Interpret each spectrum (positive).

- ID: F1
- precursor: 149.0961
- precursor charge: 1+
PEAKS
149.096/1000 (precursor)
131.085/911 (C10H11+ (H2O lost))
93.070/551 (C7H9+ (C3H4O lost))
121.029/486
121.101/426 (C9H13+ (CO lost))
121.065/255 (C8H9O+ (C2H4 lost))
91.055/203 (C7H7+ (C3H6O lost))
69.034/180 (C4H5O+ (C6H8 lost))
105.034/169 (C7H5O+ (C3H8 lost))
67.055/152 (C5H7+ (C5H6O lost))
79.055/121 (C6H7+ (C4H6O lost))
93.034/109 (C6H5O+ (C4H8 lost))
105.070/102 (C8H9+ (C2H4O lost))
65.039/99 (C5H5+ (C5H8O lost))
121.038/92
92.011/90
107.086/83 (C8H11+ (C2H2O lost))
98.861/69
Ion formula C10H13O+; adduct and structure open. Estimated probability 1.00. Retention 20.5 min.

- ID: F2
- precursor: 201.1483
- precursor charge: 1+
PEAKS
57.071/1000 (C4H9+)
201.149/511 (precursor)
127.112/268 (C8H15O+ (C3H6O2 lost))
57.034/207 (C3H5O+)
109.101/136 (C8H13+ (C3H8O3 lost))
103.076/79 (C5H11O2+ (C6H10O lost))
145.122/76 (C8H17O2+ (C3H4O lost))
53.004/58
54.062/52
Ion formula C11H21O3+; adduct and structure open. Estimated probability 1.00. Retention 20.8 min.

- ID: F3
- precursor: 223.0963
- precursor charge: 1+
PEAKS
149.023/1000 (C8H5O3+ (C4H10O lost))
81.034/330 (C5H5O+)
81.070/187 (C6H9+)
53.039/162 (C4H5+)
95.086/161 (C7H11+)
67.055/149 (C5H7+)
107.049/135 (C7H7O+)
93.071/116 (C7H9+)
123.080/112 (C8H11O+)
135.117/102 (C10H15+ (C2O4 lost))
117.070/83 (C9H9+)
79.055/82 (C6H7+)
91.055/77 (C7H7+)
60.986/65
Likely formula C12H14O4 ([M+H]+, ion C12H15O4+). Estimated probability 0.95. Retention 21.1 min.
Structure candidates for C12H14O4 [M+H]+, most likely first: bis(prop-2-enyl) (2E,4E)-hexa-2,4-dienedioate, C=CCOC(=O)C=CC=CC(=O)OCC=C (0.06); C=C(C)CC(O)c1cc(C(=O)O)ccc1O (0.04); other (0.90)

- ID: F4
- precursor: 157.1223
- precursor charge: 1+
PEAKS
157.122/1000 (precursor)
69.071/207 (C5H9+ (C4H8O2 lost))
85.102/165 (C6H13+ (C3H4O2 lost))
144.966/160
55.055/131 (C4H7+)
97.065/129 (C6H9O+ (C3H8O lost))
139.075/129
139.112/114 (C9H15O+ (H2O lost))
97.102/111 (C7H13+ (C2H4O2 lost))
126.956/103
93.070/98 (C7H9+ (C2H8O2 lost))
53.940/90
151.960/89
111.081/84 (C7H11O+ (C2H6O lost))
95.086/67 (C7H11+ (C2H6O2 lost))
57.071/61 (C4H9+)
83.907/52
89.978/51
66.897/48
Ion formula C9H17O2+; adduct and structure open. Estimated probability 1.00. Retention 21.2 min.
Structure candidates for C9H16O2 [M+H]+, most likely first: Allyl hexanoate, C=CCOC(=O)CCCCC (0.23); 3-Heptenyl acetate, CCCC=CCCOC(C)=O (0.15); 2-Methyl-2-butenyl butyrate, CC=C(C)COC(=O)CCC (0.07); other (0.55)

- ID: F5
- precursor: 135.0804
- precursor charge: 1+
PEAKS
135.080/1000 (precursor)
107.049/551 (C7H7O+ (C2H4 lost))
107.086/179 (C8H11+ (CO lost))
95.049/103 (C6H7O+ (C3H4 lost))
93.070/70 (C7H9+ (C2H2O lost))
79.055/35 (C6H7+ (C3H4O lost))
Ion formula C9H11O+; adduct and structure open. Likely class: Phenol ethers. Estimated probability 1.00. Retention 21.3 min.

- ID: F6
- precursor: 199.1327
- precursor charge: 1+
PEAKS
111.044/1000 (C6H7O2+ (C5H12O lost))
181.122/482 (C11H17O2+ (H2O lost))
74.097/308
163.111/275
125.060/260 (C7H9O2+ (C4H10O lost))
135.117/182 (C10H15+ (CH2O2 + H2O lost))
107.086/149 (C8H11+ (C3H8O3 lost))
135.080/134 (C9H11O+ (C2H8O2 lost))
93.070/123 (C7H9+)
100.076/122
57.071/115 (C4H9+)
145.101/107
55.055/105 (C4H7+)
85.065/97 (C5H9O+)
69.071/83 (C5H9+)
121.101/75 (C9H13+ (C2H6O3 lost))
83.086/72 (C6H11+)
109.102/71 (C8H13+ (C3H6O3 lost))
95.086/68 (C7H11+)
153.128/61 (C10H17O+ (CH2O2 lost))
137.132/58 (C10H17+ (CH2O3 lost))
83.049/55 (C5H7O+)
Likely formula C11H18O3 ([M+H]+, ion C11H19O3+). Estimated probability 0.96. Retention 21.7 min.

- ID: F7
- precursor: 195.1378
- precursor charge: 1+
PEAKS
57.071/1000 (C4H9+)
81.071/245 (C6H9+)
139.039/244
195.138/215 (precursor)
93.070/202 (C7H9+)
135.117/176 (C10H15+ (C2H4O2 lost))
168.967/124
133.101/123 (C10H13+ (C2H6O2 lost))
89.060/117
177.127/114
134.925/104
111.044/102 (C6H7O2+ (C6H12 lost))
149.132/97 (C11H17+ (CH2O2 lost))
81.034/94 (C5H5O+)
79.055/90 (C6H7+)
92.011/88
150.956/79
121.065/77 (C8H9O+ (C4H10O lost))
91.055/76 (C7H7+)
95.086/74 (C7H11+)
159.117/72 (C12H15+ (2 H2O lost))
121.101/70 (C9H13+ (C3H6O2 lost))
Likely formula C12H18O2 ([M+H]+, ion C12H19O2+). Estimated probability 0.93. Retention 21.9 min.

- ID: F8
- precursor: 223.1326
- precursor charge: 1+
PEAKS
223.133/1000 (precursor)
57.071/385 (C4H9+)
177.127/141 (C12H17O+ (CH2O2 lost))
55.071/107
Likely formula C13H18O3 ([M+H]+, ion C13H19O3+). Estimated probability 0.93. Retention 21.9 min.
Structure candidates for C13H18O3 [M+H]+, most likely first: 2-(4-tert-butylphenoxy)propanoic acid, CC(Oc1ccc(C(C)(C)C)cc1)C(=O)O (0.33); other (0.67)

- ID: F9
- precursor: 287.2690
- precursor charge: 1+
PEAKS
226.216/1000 (C14H28NO+ (C2H7NO lost))
270.242/178
287.269/150 (precursor)
88.076/111 (C4H10NO+)
184.016/63
118.127/60
134.862/55
143.897/54
Likely formula C16H34N2O2 ([M+H]+, ion C16H35N2O2+). Estimated probability 0.95. Retention 22.4 min.
Structure candidates for C16H34N2O2 [M+H]+, most likely first: N-[2-(2-hydroxyethylamino)ethyl]dodecanamide, CCCCCCCCCCCC(=O)NCCNCCO (0.47); N-(2-aminoethyl)-N-(2-hydroxyethyl)dodecanamide, CCCCCCCCCCCC(=O)N(CCN)CCO (0.05); other (0.48)

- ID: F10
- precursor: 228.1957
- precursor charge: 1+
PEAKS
95.086/1000 (C7H11+)
175.148/646 (C13H19+ (2 H2O + NH3 lost))
109.101/622 (C8H13+)
83.086/430 (C6H11+)
81.071/422 (C6H9+)
67.055/385 (C5H7+)
193.158/384 (C13H21O+ (H2O + NH3 lost))
97.102/291 (C7H13+)
55.055/210 (C4H7+)
69.071/198 (C5H9+)
228.196/197 (precursor)
133.101/148 (C10H13+ (C3H13NO2 lost))
119.086/142 (C9H11+)
123.117/117 (C9H15+)
211.169/97 (C13H23O2+ (NH3 lost))
93.070/92 (C7H9+)
151.148/83 (C11H19+ (C2H7NO2 lost))
147.117/74 (C11H15+ (C2H11NO2 lost))
111.081/66 (C7H11O+)
137.096/65
91.055/62 (C7H7+)
105.070/61 (C8H9+)
Ion formula C13H26NO2+; adduct and structure open. Likely class: Fatty Acyls. Estimated probability 1.00. Retention 22.8 min.

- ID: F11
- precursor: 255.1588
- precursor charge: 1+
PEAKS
195.138/1000 (C12H19O2+ (C2H4O2 lost))
109.102/180 (C8H13+)
139.075/144 (C8H11O2+)
255.159/138 (precursor)
149.132/135 (C11H17+)
151.148/121 (C11H19+)
57.071/110 (C4H9+)
167.143/88 (C11H19O+ (C3H4O3 lost))
137.096/71 (C9H13O+)
135.080/53 (C9H11O+)
125.096/51 (C8H13O+)
95.086/50 (C7H11+)
191.143/45 (C13H19O+ (CH2O2 + H2O lost))
111.081/43 (C7H11O+)
Likely formula C14H22O4 ([M+H]+, ion C14H23O4+). Estimated probability 0.91. Retention 22.8 min.

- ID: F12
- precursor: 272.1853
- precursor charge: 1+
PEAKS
195.138/1000 (C12H19O2+ (C2H7NO2 lost))
255.159/630 (C14H23O4+ (NH3 lost))
109.102/142 (C8H13+)
151.148/95 (C11H19+)
139.075/76 (C8H11O2+)
137.096/53 (C9H13O+)
57.071/52 (C4H9+)
231.223/52
139.877/50
197.790/40
Likely formula C14H22O4 ([M+NH4]+, ion C14H26NO4+). Estimated probability 0.96. Retention 22.9 min.
Structure candidates for C14H22O4 [M+NH4]+, most likely first: CCC1(C(C)C)OC(=O)C(=C(C)OC(C)=O)C1C (0.16); CC(C)(C)CC(C)(C)C1=CC(=O)OC1CC(=O)O (0.06); CCC1(CC)OC(=O)C(=C(C)OC(C)=O)C1(C)C (0.05); other (0.73)

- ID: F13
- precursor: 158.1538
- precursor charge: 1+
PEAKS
158.154/1000 (precursor)
102.092/298 (C5H12NO+ (C4H8 lost))
125.003/134
57.071/88 (C4H9+)
97.008/44
106.992/27
Likely formula C9H19NO ([M+H]+, ion C9H20NO+). Estimated probability 0.93. Retention 23.2 min.

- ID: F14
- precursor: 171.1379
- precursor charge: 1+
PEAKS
69.071/1000 (C5H9+)
89.072/998
72.045/742
83.086/481 (C6H11+ (C4H8O2 lost))
55.055/300 (C4H7+)
135.117/271 (C10H15+ (2 H2O lost))
125.133/244 (C9H17+ (CH2O2 lost))
57.071/210 (C4H9+)
171.137/210 (precursor)
93.070/202 (C7H9+ (C3H10O2 lost))
97.065/181 (C6H9O+ (C4H10O lost))
107.086/166 (C8H11+ (C2H8O2 lost))
95.086/133 (C7H11+ (C3H8O2 lost))
71.050/112 (C4H7O+)
153.090/103
81.071/102 (C6H9+ (C4H10O2 lost))
73.066/92 (C4H9O+ (C6H10O lost))
95.092/83
Likely formula C10H18O2 ([M+H]+, ion C10H19O2+). Estimated probability 0.95. Retention 23.3 min.
Structure candidates for C10H18O2 [M+H]+, most likely first: 3-hexenyl butyrate, CCC=CCCOC(=O)CCC (0.23); delta-Decalactone, CCCCCC1CCCC(=O)O1 (0.10); Citronellic acid, CC(C)=CCCC(C)CC(=O)O (0.06); 3Z-Hexenyl isobutyrate, CCC=CCCOC(=O)C(C)C (0.04); other (0.57)

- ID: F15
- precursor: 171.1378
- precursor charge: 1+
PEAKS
69.071/1000 (C5H9+)
89.072/872
72.045/675
171.137/411 (precursor)
83.086/373 (C6H11+ (C4H8O2 lost))
135.117/222 (C10H15+ (2 H2O lost))
57.071/203 (C4H9+)
153.127/200
55.055/188 (C4H7+)
125.132/113 (C9H17+ (CH2O2 lost))
107.086/112 (C8H11+ (C2H8O2 lost))
97.065/103 (C6H9O+ (C4H10O lost))
79.055/94 (C6H7+ (C4H12O2 lost))
111.117/83 (C8H15+ (C2H4O2 lost))
59.050/80 (C3H7O+)
101.022/75
57.035/70 (C3H5O+)
69.040/70
Likely formula C10H18O2 ([M+H]+, ion C10H19O2+). Estimated probability 0.97. Retention 23.7 min.
Structure candidates for C10H18O2 [M+H]+, most likely first: 3-hexenyl butyrate, CCC=CCCOC(=O)CCC (0.24); delta-Decalactone, CCCCCC1CCCC(=O)O1 (0.10); Citronellic acid, CC(C)=CCCC(C)CC(=O)O (0.06); 3Z-Hexenyl isobutyrate, CCC=CCCOC(=O)C(C)C (0.04); other (0.56)

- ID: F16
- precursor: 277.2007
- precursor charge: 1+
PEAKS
171.138/1000 (C10H19O2+)
57.071/338 (C4H9+)
107.086/122 (C8H11+)
93.070/90 (C7H9+)
69.071/86 (C5H9+)
67.055/85 (C5H7+)
79.055/83 (C6H7+)
95.086/76 (C7H11+)
121.102/67 (C9H13+)
57.990/43
Likely formula C14H28O5 ([M+H]+, ion C14H29O5+). Likely class: Fatty Acyls. Estimated probability 0.98. Retention 23.8 min.

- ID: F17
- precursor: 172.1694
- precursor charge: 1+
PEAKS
172.169/1000 (precursor)
116.107/186 (C6H14NO+ (C4H8 lost))
130.159/133 (C8H20N+ (C2H2O lost))
57.071/93 (C4H9+)
148.977/59
60.045/52 (C2H6NO+)
73.029/48
73.048/38
58.074/30
Likely formula C10H21NO ([M+H]+, ion C10H22NO+). Estimated probability 0.97. Retention 23.8 min.

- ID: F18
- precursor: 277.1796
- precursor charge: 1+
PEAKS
171.138/1000 (C10H19O2+)
137.060/939 (C8H9O2+)
57.071/373 (C4H9+)
121.101/127 (C9H13+)
81.071/118 (C6H9+)
93.070/85 (C7H9+)
109.065/80 (C7H9O+)
111.044/76 (C6H7O2+)
135.117/75 (C10H15+)
67.055/73 (C5H7+)
95.086/69 (C7H11+)
73.029/61 (C3H5O2+)
69.071/59 (C5H9+)
107.086/58 (C8H11+)
175.111/54
79.055/54 (C6H7+)
203.180/47 (C15H23+ (C2H2O3 lost))
133.101/46 (C10H13+)
163.112/42 (C11H15O+)
147.117/42 (C11H15+)
Ion formula C17H25O3+; adduct and structure open. Estimated probability 0.99. Retention 23.9 min.

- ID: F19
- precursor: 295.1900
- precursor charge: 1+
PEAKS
137.060/1000 (C8H9O2+)
277.216/222
81.070/205 (C6H9+)
295.191/158 (precursor)
277.180/141 (C17H25O3+ (H2O lost))
121.101/122 (C9H13+)
95.086/113 (C7H11+)
163.112/101 (C11H15O+)
67.055/97 (C5H7+)
249.185/95 (C16H25O2+ (CH2O2 lost))
107.086/95 (C8H11+)
111.044/95 (C6H7O2+)
55.055/93 (C4H7+)
71.086/89 (C5H11+)
133.102/86 (C10H13+)
93.071/85 (C7H9+)
172.141/84
83.086/80 (C6H11+)
147.117/75 (C11H15+)
135.117/70 (C10H15+)
148.937/68
99.081/65 (C6H11O+)
Ion formula C17H27O4+; adduct and structure open. Estimated probability 0.99. Retention 23.9 min.

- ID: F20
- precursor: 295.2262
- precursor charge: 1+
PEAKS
137.060/1000 (C8H9O2+)
277.180/299
111.044/133 (C6H7O2+)
231.175/110 (C16H23O+ (C2H8O2 lost))
277.215/96
81.071/92 (C6H9+)
249.185/88
295.226/84 (precursor)
203.180/78 (C15H23+ (C3H8O3 lost))
163.111/75
147.116/67 (C11H15+)
93.070/57 (C7H9+)
121.101/54 (C9H13+)
95.086/53 (C7H11+)
125.060/48 (C7H9O2+)
119.086/48 (C9H11+)
175.111/47
135.116/47 (C10H15+)
67.055/44 (C5H7+)
109.065/43 (C7H9O+)
105.070/42 (C8H9+)
151.112/41 (C10H15O+)
Ion formula C18H31O3+; adduct and structure open. Estimated probability 1.00. Retention 23.9 min.

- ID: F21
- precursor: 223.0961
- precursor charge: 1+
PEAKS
149.023/1000 (C8H5O3+ (C4H10O lost))
177.054/203 (C10H9O3+ (C2H6O lost))
92.011/62
95.086/41 (C7H11+)
C12H14O4, seen as [M+H]+; assigned to Diethyl phthalate, CCOC(=O)c1ccccc1C(=O)OCC. Likely class: Benzene and substituted derivatives. Estimated probability 0.94. Retention 24.0 min.
Structure candidates for C12H14O4 [M+H]+, most likely first: Diethyl phthalate, CCOC(=O)c1ccccc1C(=O)OCC (0.94); other (0.06)

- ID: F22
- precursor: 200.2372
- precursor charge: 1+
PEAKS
200.237/1000 (precursor)
57.071/232 (C4H9+)
71.086/141 (C5H11+)
85.102/68 (C6H13+)
146.961/25
86.090/19
185.094/19
111.947/17
Ion formula C13H30N+; adduct and structure open. Likely class: Organonitrogen compounds. Estimated probability 1.00. Retention 24.1 min.

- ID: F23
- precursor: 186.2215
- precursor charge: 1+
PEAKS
186.221/1000 (precursor)
57.071/581 (C4H9+)
71.086/407 (C5H11+)
85.102/156 (C6H13+)
53.003/25
Ion formula C12H28N+; adduct and structure open. Likely class: Organonitrogen compounds. Estimated probability 1.00. Retention 24.3 min.

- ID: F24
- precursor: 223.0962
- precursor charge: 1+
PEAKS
149.023/1000 (C8H5O3+ (C4H10O lost))
177.054/225 (C10H9O3+ (C2H6O lost))
C12H14O4, seen as [M+H]+; assigned to Diethyl phthalate, CCOC(=O)c1ccccc1C(=O)OCC. Likely class: Benzene and substituted derivatives. Estimated probability 0.94. Retention 24.4 min.
Structure candidates for C12H14O4 [M+H]+, most likely first: Diethyl phthalate, CCOC(=O)c1ccccc1C(=O)OCC (0.94); other (0.06)

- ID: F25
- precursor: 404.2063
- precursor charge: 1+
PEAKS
105.070/1000 (C8H9+)
121.065/516 (C8H9O+)
69.034/178 (C4H5O+)
93.070/127 (C7H9+)
387.180/79
129.054/74
146.006/69
328.843/68
296.726/61
Likely formula C22H26O6 ([M+NH4]+, ion C22H30NO6+). Estimated probability 0.95. Retention 24.4 min.
Structure candidates for C22H26O6 [M+NH4]+, most likely first: Cc1ccc(C2OC3COC(c4ccc(C)cc4)OC3C(C(O)CO)O2)cc1 (0.47); Cc1ccc(C2OCC(C(O)C(O)C3COC(c4ccc(C)cc4)O3)O2)cc1 (0.09); Cc1ccccc1C1OC2COC(c3ccccc3C)OC2C(C(O)CO)O1 (0.04); Cc1ccc(C2OCC(C3OC(c4ccc(C)cc4)OC3C(O)CO)O2)cc1 (0.03); other (0.37)

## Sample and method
Mass spectrometer: Q Exactive
Run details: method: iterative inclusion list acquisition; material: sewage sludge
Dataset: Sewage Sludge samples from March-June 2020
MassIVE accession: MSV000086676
